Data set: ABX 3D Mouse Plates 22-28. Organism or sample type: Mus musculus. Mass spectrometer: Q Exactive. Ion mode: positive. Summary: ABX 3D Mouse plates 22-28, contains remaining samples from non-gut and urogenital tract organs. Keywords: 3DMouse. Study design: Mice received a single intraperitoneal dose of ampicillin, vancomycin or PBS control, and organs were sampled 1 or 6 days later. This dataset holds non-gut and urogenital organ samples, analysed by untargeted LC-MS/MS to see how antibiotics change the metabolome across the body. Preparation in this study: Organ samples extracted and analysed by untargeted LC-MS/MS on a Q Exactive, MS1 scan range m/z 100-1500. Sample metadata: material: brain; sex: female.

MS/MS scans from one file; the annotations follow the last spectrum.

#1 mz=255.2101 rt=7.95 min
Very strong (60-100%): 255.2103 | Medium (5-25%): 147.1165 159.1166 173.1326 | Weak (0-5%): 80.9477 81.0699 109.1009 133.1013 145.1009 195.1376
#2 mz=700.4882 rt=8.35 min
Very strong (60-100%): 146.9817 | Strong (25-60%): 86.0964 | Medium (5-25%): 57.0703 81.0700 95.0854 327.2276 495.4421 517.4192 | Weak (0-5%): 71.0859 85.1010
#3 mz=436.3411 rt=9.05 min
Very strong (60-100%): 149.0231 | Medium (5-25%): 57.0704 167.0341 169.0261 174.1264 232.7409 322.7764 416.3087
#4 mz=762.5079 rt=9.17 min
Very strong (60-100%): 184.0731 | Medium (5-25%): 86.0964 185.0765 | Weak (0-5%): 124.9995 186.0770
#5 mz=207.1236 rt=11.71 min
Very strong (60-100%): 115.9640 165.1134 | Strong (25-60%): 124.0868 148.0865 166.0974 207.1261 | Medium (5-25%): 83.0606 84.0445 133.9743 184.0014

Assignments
1 (255.2101): The ion is C19H27+.
Assigned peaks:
- 81.0699 = C6H9+ (C13H18 lost)
- 109.1009 = C8H13+ (C11H14 lost)
- 133.1013 = C10H13+ (C9H14 lost)
- 145.1009 = C11H13+ (C8H14 lost)
- 147.1165 = C11H15+ (C8H12 lost)
- 159.1166 = C12H15+ (C7H12 lost)
- 173.1326 = C13H17+ (C6H10 lost)
- 255.2103 = C19H27+ precursor
Structure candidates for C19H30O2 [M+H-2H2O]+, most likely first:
- Androsterone, CC12CCC3C(CCC4CC(O)CCC43C)C1CCC2=O (0.15)
- CC12C=CCC1C1C(O)CC3CC(O)CCC3(C)C1CC2 (0.09)
- something else (0.76)
2 (700.4882): [M+Na]+ of PC 28:0, C36H72NO8P. Confidence 0.94.
Assigned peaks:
- 57.0703 = C4H9+
- 71.0859 = C5H11+
- 81.0700 = C6H9+
- 85.1010 = C6H13+
- 86.0964 = C5H12N+
- 95.0854 = C7H11+
- 146.9817 = C2H5NaO4P+
- 495.4421 = C31H59O4+
3 (436.3411): Ion C26H46NO4+, likely [M+NH4]+ of C26H42O4; structure open. Class: Benzene and substituted derivatives. Confidence 0.94.
Assigned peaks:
- 57.0704 = C4H9+
- 149.0231 = C8H5O3+
- 167.0341 = C8H7O4+
Structure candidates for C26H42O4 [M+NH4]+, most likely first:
- Dinonyl phthalate, CCCCCCCCCOC(=O)c1ccccc1C(=O)OCCCCCCCCC (0.10)
- bis(2-ethylheptyl) benzene-1,2-dicarboxylate, CCCCCC(CC)COC(=O)c1ccccc1C(=O)OCC(CC)CCCCC (0.05)
- Di(2,6-dimethyl-4-heptyl) phthalate, CC(C)CC(CC(C)C)OC(=O)c1ccccc1C(=O)OC(CC(C)C)CC(C)C (0.05)
- dinonan-2-yl benzene-1,3-dicarboxylate, CCCCCCCC(C)OC(=O)c1cccc(C(=O)OC(C)CCCCCCC)c1 (0.04)
- something else (0.76)
4 (762.5079): Precursor ion composition C43H73NO8P+; no structure assigned.
Assigned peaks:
- 86.0964 = C5H12N+
- 124.9995 = C2H6O4P+
- 184.0731 = C5H15NO4P+
5 (207.1236): The ion is C10H15N4O+.
Assigned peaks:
- 83.0606 = C4H7N2+ (C6H8N2O lost)
- 84.0445 = C4H6NO+ (C6H9N3 lost)
- 124.0868 = C6H10N3+ (C4H5NO lost)
- 148.0865 = C8H10N3+ (C2H5NO lost)
- 165.1134 = C8H13N4+ (C2H2O lost)
- 166.0974 = C8H12N3O+ (C2H3N lost)
- 207.1261 = C10H15N4O+ precursor
